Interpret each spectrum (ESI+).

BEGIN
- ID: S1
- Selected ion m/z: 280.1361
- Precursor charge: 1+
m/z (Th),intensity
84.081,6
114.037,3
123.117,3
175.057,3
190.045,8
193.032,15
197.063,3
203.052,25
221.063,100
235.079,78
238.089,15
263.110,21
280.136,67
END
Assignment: Level 4: C15H21NO2S | [M+H]+. Eluted at 2.5 min.
Annotated peaks: m/z 84.081 C5H10N+ | m/z 193.032 C10H9O2S+ | m/z 203.052 C12H11OS+ | m/z 221.063 C12H13O2S+ | m/z 235.079 C13H15O2S+ | m/z 238.089 C12H16NO2S+ | m/z 263.110 C15H19O2S+ | m/z 280.136 C15H22NO2S+ precursor

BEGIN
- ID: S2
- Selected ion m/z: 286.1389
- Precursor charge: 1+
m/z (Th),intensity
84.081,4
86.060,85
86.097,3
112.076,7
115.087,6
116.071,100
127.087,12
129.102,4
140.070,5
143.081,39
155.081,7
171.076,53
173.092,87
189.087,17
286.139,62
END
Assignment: The ion is C12H20N3O5+. Class: Carboxylic acids and derivatives. Eluted at 0.4 min.
Annotated peaks: m/z 86.060 C4H8NO+ | m/z 112.076 C6H10NO+ | m/z 115.087 C5H11N2O+ | m/z 116.071 C5H10NO2+ | m/z 127.087 C6H11N2O+ | m/z 129.102 C6H13N2O+ | m/z 140.070 C7H10NO2+ | m/z 143.081 C6H11N2O2+ | m/z 155.081 C7H11N2O2+ | m/z 171.076 C7H11N2O3+ | m/z 173.092 C7H13N2O3+ | m/z 189.087 C7H13N2O4+ | m/z 286.139 C12H20N3O5+ precursor

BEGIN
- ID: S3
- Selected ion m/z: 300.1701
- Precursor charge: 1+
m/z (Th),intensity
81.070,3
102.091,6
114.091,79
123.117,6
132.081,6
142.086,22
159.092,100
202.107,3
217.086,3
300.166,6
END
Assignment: Ion C17H22N3O2+, likely [M+H]+ of C17H21N3O2; structure open. Eluted at 3.2 min.
Annotated peaks: m/z 102.091 C5H12NO+ | m/z 114.091 C6H12NO+ | m/z 123.117 C9H15+ | m/z 132.081 C9H10N+ | m/z 142.086 C7H12NO2+ | m/z 159.092 C10H11N2+

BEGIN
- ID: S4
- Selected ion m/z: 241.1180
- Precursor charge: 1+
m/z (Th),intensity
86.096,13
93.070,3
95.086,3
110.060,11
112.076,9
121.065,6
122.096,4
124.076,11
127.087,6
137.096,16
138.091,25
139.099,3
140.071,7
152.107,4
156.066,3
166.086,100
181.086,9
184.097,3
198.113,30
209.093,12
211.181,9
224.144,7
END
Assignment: Ion C11H17N2O4+, likely [M+H]+ of C11H16N2O4; structure open. Eluted at 2.3 min.
Annotated peaks: m/z 86.096 C5H12N+ | m/z 110.060 C6H8NO+ | m/z 112.076 C6H10NO+ | m/z 121.065 C8H9O+ | m/z 124.076 C7H10NO+ | m/z 127.087 C6H11N2O+ | m/z 137.096 C9H13O+ | m/z 138.091 C8H12NO+ | m/z 140.071 C7H10NO2+ | m/z 166.086 C9H12NO2+ | m/z 181.086 C10H13O3+ | m/z 198.113 C10H16NO3+ | m/z 209.093 C10H13N2O3+

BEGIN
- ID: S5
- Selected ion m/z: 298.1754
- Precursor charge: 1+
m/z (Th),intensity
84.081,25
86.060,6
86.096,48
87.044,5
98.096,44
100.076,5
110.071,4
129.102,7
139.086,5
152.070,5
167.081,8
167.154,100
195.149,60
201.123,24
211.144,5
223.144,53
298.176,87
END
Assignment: Tentative composition C14H24N3O4+. Eluted at 1.4 min.
Annotated peaks: m/z 84.081 C5H10N+ | m/z 86.060 C4H8NO+ | m/z 86.096 C5H12N+ | m/z 87.044 C4H7O2+ | m/z 98.096 C6H12N+ | m/z 100.076 C5H10NO+ | m/z 110.071 C5H8N3+ | m/z 129.102 C6H13N2O+ | m/z 139.086 C7H11N2O+ | m/z 152.070 C8H10NO2+ | m/z 167.081 C8H11N2O2+ | m/z 167.154 C10H19N2+ | m/z 195.149 C11H19N2O+ | m/z 201.123 C9H17N2O3+ | m/z 211.144 C11H19N2O2+ | m/z 223.144 C12H19N2O2+ | m/z 298.176 C14H24N3O4+ precursor

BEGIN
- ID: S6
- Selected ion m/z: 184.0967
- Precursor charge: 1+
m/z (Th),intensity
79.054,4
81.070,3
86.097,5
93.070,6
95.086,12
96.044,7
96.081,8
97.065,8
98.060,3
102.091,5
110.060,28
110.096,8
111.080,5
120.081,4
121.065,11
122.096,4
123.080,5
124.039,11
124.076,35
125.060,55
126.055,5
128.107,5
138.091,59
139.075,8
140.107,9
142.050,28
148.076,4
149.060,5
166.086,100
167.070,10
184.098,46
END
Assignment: The ion is C9H14NO3+. Eluted at 1.9 min.
Annotated peaks: m/z 79.054 C6H7+ | m/z 86.097 C5H12N+ | m/z 93.070 C7H9+ | m/z 95.086 C7H11+ | m/z 96.044 C5H6NO+ | m/z 96.081 C6H10N+ | m/z 97.065 C6H9O+ | m/z 102.091 C5H12NO+ | m/z 110.060 C6H8NO+ | m/z 110.096 C7H12N+ | m/z 111.080 C7H11O+ | m/z 120.081 C8H10N+ | m/z 121.065 C8H9O+ | m/z 122.096 C8H12N+ | m/z 123.080 C8H11O+ | m/z 124.039 C6H6NO2+ | m/z 124.076 C7H10NO+ | m/z 125.060 C7H9O2+ | m/z 126.055 C6H8NO2+ | m/z 128.107 C7H14NO+ | m/z 138.091 C8H12NO+ | m/z 139.075 C8H11O2+ | m/z 140.107 C8H14NO+ | m/z 142.050 C6H8NO3+ | m/z 148.076 C9H10NO+ | m/z 149.060 C9H9O2+ | m/z 166.086 C9H12NO2+ | m/z 167.070 C9H11O3+ | m/z 184.098 C9H14NO3+ precursor

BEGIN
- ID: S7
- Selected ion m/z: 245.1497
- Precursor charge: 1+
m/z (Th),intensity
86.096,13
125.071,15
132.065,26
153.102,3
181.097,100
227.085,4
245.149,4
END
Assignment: Ion C11H21N2O4+, likely [M+H]+ of C11H20N2O4; structure open. Class: Carboxylic acids and derivatives. Eluted at 0.5 min.
Annotated peaks: m/z 86.096 C5H12N+ | m/z 125.071 C6H9N2O+ | m/z 132.065 C5H10NO3+ | m/z 181.097 C9H13N2O2+ | m/z 245.149 C11H21N2O4+ precursor
Ranked candidates for C11H20N2O4 [M+H]+: 10% CC(C)CC(N)C(=O)N1CC(O)CC1C(=O)O | 7% isoleucyl-hydroxyproline, CCC(C)C(N)C(=O)N1CC(O)CC1C(=O)O | 83% none of these

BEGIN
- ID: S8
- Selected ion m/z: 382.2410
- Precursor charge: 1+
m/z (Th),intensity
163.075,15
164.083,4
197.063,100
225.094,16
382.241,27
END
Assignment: C21H36NO3S+ fits the precursor and fragments; [M+H]+ of C21H35NO3S. Structure not assigned. Eluted at 2.8 min.
Annotated peaks: m/z 163.075 C10H11O2+ | m/z 197.063 C10H13O2S+ | m/z 225.094 C12H17O2S+ | m/z 382.241 C21H36NO3S+ precursor

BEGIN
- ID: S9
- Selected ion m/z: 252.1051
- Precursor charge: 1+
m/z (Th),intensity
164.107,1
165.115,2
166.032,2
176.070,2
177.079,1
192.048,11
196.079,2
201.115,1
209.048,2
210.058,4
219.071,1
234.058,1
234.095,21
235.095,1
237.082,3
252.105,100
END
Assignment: Ion C13H18NO2S+, likely [M+H]+ of C13H17NO2S; structure open. Eluted at 3.5 min.
Annotated peaks: m/z 165.115 C10H15NO+• | m/z 166.032 C8H8NOS+ | m/z 176.070 C10H10NO2+ | m/z 192.048 C10H10NOS+ | m/z 196.079 C10H14NOS+ | m/z 210.058 C10H12NO2S+ | m/z 234.095 C13H16NOS+ | m/z 237.082 C12H15NO2S+• | m/z 252.105 C13H18NO2S+ precursor

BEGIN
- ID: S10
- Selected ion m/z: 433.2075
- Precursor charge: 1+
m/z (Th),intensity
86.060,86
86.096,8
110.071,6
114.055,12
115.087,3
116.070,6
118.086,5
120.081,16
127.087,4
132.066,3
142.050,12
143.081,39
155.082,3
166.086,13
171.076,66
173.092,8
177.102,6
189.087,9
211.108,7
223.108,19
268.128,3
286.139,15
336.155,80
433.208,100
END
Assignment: Ion C21H29N4O6+, likely [M+H]+ of C21H28N4O6; structure open. Eluted at 1.7 min.
Annotated peaks: m/z 86.060 C4H8NO+ | m/z 86.096 C5H12N+ | m/z 110.071 C5H8N3+ | m/z 114.055 C5H8NO2+ | m/z 116.070 C5H10NO2+ | m/z 118.086 C5H12NO2+ | m/z 120.081 C8H10N+ | m/z 127.087 C6H11N2O+ | m/z 142.050 C6H8NO3+ | m/z 143.081 C6H11N2O2+ | m/z 166.086 C9H12NO2+ | m/z 171.076 C7H11N2O3+ | m/z 173.092 C7H13N2O3+ | m/z 177.102 C10H13N2O+ | m/z 189.087 C7H13N2O4+ | m/z 211.108 C10H15N2O3+ | m/z 223.108 C11H15N2O3+ | m/z 286.139 C12H20N3O5+ | m/z 336.155 C16H22N3O5+ | m/z 433.208 C21H29N4O6+ precursor
Ranked candidates for C21H28N4O6 [M+H]+: 21% O=C(CNC(=O)C1CC(O)CN1C(=O)C1CCCN1)NC(Cc1ccccc1)C(=O)O (in silico) | 79% none of these

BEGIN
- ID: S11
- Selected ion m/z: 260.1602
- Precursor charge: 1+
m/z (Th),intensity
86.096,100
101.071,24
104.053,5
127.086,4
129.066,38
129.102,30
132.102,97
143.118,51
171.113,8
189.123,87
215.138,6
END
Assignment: Ion C11H22N3O4+, likely [M+H]+ of C11H21N3O4; structure open. Class: Polypeptides. Eluted at 0.9 min.
Annotated peaks: m/z 86.096 C5H12N+ | m/z 101.071 C4H9N2O+ | m/z 129.066 C5H9N2O2+ | m/z 129.102 C6H13N2O+ | m/z 132.102 C6H14NO2+ | m/z 143.118 C7H15N2O+ | m/z 171.113 C8H15N2O2+ | m/z 189.123 C8H17N2O3+ | m/z 215.138 C10H19N2O3+
Ranked candidates for C11H21N3O4 [M+H]+: 45% Ala-Gly-Leu, CC(C)CC(NC(=O)CNC(=O)C(C)N)C(=O)O | 7% Ala-Gly-Ile, CCC(C)C(NC(=O)CNC(=O)C(C)N)C(=O)O | 48% none of these

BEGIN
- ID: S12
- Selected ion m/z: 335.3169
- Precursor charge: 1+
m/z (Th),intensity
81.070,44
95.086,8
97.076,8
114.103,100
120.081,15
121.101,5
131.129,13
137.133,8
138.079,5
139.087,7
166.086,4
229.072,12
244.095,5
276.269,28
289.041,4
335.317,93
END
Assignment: The ion is C20H39N4+. Eluted at 3.4 min.
Annotated peaks: m/z 81.070 C6H9+ | m/z 95.086 C7H11+ | m/z 97.076 C5H9N2+ | m/z 114.103 C5H12N3+ | m/z 120.081 C8H10N+ | m/z 121.101 C9H13+ | m/z 131.129 C5H15N4+ | m/z 137.133 C10H17+ | m/z 276.269 C19H34N+ | m/z 335.317 C20H39N4+ precursor

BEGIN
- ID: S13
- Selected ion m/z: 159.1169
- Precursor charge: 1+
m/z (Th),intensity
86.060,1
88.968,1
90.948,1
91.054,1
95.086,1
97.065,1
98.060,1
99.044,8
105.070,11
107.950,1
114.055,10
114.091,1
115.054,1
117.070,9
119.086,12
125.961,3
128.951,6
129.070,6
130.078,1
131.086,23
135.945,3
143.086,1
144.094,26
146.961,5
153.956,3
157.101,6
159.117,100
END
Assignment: The ion is C12H15+. Eluted at 2.8 min.
Annotated peaks: m/z 91.054 C7H7+ | m/z 95.086 C7H11+ | m/z 105.070 C8H9+ | m/z 117.070 C9H9+ | m/z 119.086 C9H11+ | m/z 129.070 C10H9+ | m/z 131.086 C10H11+ | m/z 144.094 C11H12+• | m/z 159.117 C12H15+ precursor

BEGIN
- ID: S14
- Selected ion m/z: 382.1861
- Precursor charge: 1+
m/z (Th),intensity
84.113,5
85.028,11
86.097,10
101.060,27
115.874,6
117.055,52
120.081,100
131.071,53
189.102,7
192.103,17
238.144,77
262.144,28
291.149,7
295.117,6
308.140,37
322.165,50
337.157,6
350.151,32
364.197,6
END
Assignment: The ion is C19H28NO7+. Eluted at 3.4 min.
Annotated peaks: m/z 85.028 C4H5O2+ | m/z 86.097 C5H12N+ | m/z 101.060 C5H9O2+ | m/z 117.055 C5H9O3+ | m/z 120.081 C8H10N+ | m/z 131.071 C6H11O3+ | m/z 192.103 C11H14NO2+ | m/z 238.144 C13H20NO3+ | m/z 262.144 C15H20NO3+ | m/z 295.117 C15H19O6+ | m/z 322.165 C17H24NO5+

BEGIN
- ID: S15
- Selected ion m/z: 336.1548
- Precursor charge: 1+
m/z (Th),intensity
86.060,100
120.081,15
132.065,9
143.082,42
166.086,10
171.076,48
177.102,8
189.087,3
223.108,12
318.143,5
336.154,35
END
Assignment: Ion C16H22N3O5+, likely [M+H]+ of C16H21N3O5; structure open. Class: Carboxylic acids and derivatives. Eluted at 1.2 min.
Annotated peaks: m/z 86.060 C4H8NO+ | m/z 120.081 C8H10N+ | m/z 132.065 C5H10NO3+ | m/z 143.082 C6H11N2O2+ | m/z 166.086 C9H12NO2+ | m/z 171.076 C7H11N2O3+ | m/z 177.102 C10H13N2O+ | m/z 223.108 C11H15N2O3+ | m/z 336.154 C16H22N3O5+ precursor
Ranked candidates for C16H21N3O5 [M+H]+: 22% O=C(CNC(=O)C1CC(O)CN1)NC(Cc1ccccc1)C(=O)O (in silico) | 78% none of these

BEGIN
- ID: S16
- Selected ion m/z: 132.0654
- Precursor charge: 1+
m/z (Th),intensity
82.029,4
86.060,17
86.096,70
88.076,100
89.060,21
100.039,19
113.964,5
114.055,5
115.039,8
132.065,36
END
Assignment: The ion is C5H10NO3+. Eluted at 0.5 min.
Annotated peaks: m/z 86.060 C4H8NO+ | m/z 88.076 C4H10NO+ | m/z 89.060 C4H9O2+ | m/z 100.039 C4H6NO2+ | m/z 114.055 C5H8NO2+ | m/z 115.039 C5H7O3+ | m/z 132.065 C5H10NO3+ precursor

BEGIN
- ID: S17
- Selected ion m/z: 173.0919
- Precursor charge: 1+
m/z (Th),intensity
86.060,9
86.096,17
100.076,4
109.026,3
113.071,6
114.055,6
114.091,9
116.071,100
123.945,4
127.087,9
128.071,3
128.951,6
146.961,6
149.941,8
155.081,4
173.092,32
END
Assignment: The ion is C7H13N2O3+. Class: Carboxylic acids and derivatives. Possibly formed in the source. Eluted at 0.4 min.
Annotated peaks: m/z 86.060 C4H8NO+ | m/z 86.096 C5H12N+ | m/z 113.071 C5H9N2O+ | m/z 114.055 C5H8NO2+ | m/z 114.091 C6H12NO+ | m/z 116.071 C5H10NO2+ | m/z 127.087 C6H11N2O+ | m/z 173.092 C7H13N2O3+ precursor

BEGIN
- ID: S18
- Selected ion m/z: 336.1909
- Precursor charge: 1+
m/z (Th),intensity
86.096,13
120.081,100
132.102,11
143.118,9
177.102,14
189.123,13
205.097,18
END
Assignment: Ion C17H26N3O4+, likely [M+H]+ of C17H25N3O4; structure open. Eluted at 2.3 min.
Annotated peaks: m/z 86.096 C5H12N+ | m/z 120.081 C8H10N+ | m/z 132.102 C6H14NO2+ | m/z 143.118 C7H15N2O+ | m/z 177.102 C10H13N2O+ | m/z 189.123 C8H17N2O3+ | m/z 205.097 C11H13N2O2+
Ranked candidates for C17H25N3O4 [M+H]+: 20% Gly-Phe-Leu, CC(C)CC(NC(=O)C(Cc1ccccc1)NC(=O)CN)C(=O)O | 6% Gly-Phe-Ile, CCC(C)C(NC(=O)C(Cc1ccccc1)NC(=O)CN)C(=O)O | 3% Phe-Gly-Leu, CC(C)CC(NC(=O)CNC(=O)C(N)Cc1ccccc1)C(=O)O | 71% none of these

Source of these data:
Organism: Homo sapiens
Instrument: Q Exactive
Preparation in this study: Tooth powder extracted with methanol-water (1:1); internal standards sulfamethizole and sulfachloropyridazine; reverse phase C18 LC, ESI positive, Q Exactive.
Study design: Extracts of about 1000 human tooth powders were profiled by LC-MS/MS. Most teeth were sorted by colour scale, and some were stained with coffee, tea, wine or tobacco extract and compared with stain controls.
Extract: methanol-water (1:1)
Clinical group: no disease reported
Material: tooth powder
Method: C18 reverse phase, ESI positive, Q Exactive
Project: phase2 1000 teeth
